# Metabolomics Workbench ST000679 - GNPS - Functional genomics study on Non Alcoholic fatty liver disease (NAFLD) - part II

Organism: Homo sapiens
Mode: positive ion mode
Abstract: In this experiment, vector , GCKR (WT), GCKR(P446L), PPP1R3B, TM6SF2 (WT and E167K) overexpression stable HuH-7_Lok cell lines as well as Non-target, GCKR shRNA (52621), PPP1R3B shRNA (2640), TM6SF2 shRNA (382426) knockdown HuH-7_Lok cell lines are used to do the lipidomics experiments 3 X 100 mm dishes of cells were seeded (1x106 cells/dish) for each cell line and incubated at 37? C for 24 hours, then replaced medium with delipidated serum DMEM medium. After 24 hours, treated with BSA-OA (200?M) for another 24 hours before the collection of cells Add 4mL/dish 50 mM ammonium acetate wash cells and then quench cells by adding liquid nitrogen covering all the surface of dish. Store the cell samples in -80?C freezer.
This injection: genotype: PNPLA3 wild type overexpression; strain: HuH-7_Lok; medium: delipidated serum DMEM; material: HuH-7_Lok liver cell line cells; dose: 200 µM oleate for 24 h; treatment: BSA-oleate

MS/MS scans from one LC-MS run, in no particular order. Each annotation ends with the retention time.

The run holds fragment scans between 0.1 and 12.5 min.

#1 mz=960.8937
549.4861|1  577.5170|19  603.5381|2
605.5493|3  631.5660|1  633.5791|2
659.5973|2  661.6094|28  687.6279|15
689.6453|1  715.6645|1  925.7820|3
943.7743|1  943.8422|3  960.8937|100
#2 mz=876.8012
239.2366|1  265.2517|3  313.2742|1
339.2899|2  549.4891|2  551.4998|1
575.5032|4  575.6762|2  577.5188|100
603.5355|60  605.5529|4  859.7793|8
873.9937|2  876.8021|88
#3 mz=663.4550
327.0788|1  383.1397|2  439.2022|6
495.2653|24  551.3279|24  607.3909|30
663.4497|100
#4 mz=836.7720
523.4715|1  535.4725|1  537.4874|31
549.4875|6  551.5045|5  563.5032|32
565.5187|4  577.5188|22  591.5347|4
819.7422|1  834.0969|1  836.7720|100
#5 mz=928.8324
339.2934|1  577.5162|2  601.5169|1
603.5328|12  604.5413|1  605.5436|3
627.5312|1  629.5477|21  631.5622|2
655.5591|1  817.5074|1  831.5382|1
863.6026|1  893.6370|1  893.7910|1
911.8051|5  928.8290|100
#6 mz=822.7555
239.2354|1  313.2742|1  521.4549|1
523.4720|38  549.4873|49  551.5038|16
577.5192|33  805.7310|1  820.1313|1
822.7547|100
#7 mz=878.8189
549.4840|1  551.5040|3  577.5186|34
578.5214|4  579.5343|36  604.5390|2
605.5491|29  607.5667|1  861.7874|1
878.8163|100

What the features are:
1 (960.8937): [M+NH4]+ of TG 58:2, C61H114O6 (rule-based lipid annotation). It comes off at 11.3 min.
Assigned peaks: 549.4861 C35H65O4+; 577.5170 C37H69O4+; 603.5381 C39H71O4+; 605.5493 C39H73O4+; 633.5791 C41H77O4+; 659.5973 C43H79O4+; 661.6094 C43H81O4+; 687.6279 C45H83O4+; 689.6453 C45H85O4+; 960.8937 precursor
2 (876.8012): triacylglycerol; TG 52:2; C55H102O6; [M+NH4]+. It comes off at 10.6 min.
Assigned peaks: 577.5188 C37H69O4+; 603.5355 C39H71O4+; 605.5529 C39H73O4+; 859.7793 C55H103O6+ (NH3 lost); 876.8021 precursor
3 (663.4550): Tris(2,4-di-tert-butylphenyl)phosphate, C42H63O4P, [M+H]+, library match (level 2). SMILES CC(C)(C)c1ccc(OP(=O)(Oc2ccc(C(C)(C)C)cc2C(C)(C)C)Oc2ccc(C(C)(C)C)cc2C(C)(C)C)c(C(C)(C)C)c1. It comes off at 10.6 min.
Assigned peaks: 383.1397 C22H24O4P+; 439.2022 C26H32O4P+; 495.2653 C30H40O4P+ (C12H24 lost); 551.3279 C34H48O4P+ (C8H16 lost); 607.3909 C38H56O4P+ (C4H8 lost); 663.4497 precursor
4 (836.7720): [M+NH4]+ of TG 49:1, C52H98O6 (rule-based lipid annotation). It comes off at 10.5 min.
Assigned peaks: 537.4874 C34H65O4+; 549.4875 C35H65O4+; 551.5045 C35H67O4+; 563.5032 C36H67O4+; 565.5187 C36H69O4+; 577.5188 C37H69O4+; 591.5347 C38H71O4+; 836.7720 precursor
5 (928.8324): Level 3: TG 56:4 | C59H106O6 | [M+NH4]+. It comes off at 11.4 min.
Assigned peaks: 577.5162 C37H69O4+; 601.5169 C39H69O4+; 603.5328 C39H71O4+; 627.5312 C41H71O4+; 629.5477 C41H73O4+; 631.5622 C41H75O4+; 911.8051 C59H107O6+ (NH3 lost); 928.8290 precursor
6 (822.7555): Lipid: TG 48:1 (C51H96O6, [M+NH4]+). It comes off at 10.4 min.
Assigned peaks: 523.4720 C33H63O4+; 549.4873 C35H65O4+; 551.5038 C35H67O4+; 577.5192 C37H69O4+; 822.7547 precursor
7 (878.8189): Lipid: TG 52:1 (C55H104O6, [M+NH4]+). It comes off at 10.8 min.
Assigned peaks: 551.5040 C35H67O4+; 577.5186 C37H69O4+; 579.5343 C37H71O4+; 605.5491 C39H73O4+; 878.8163 precursor
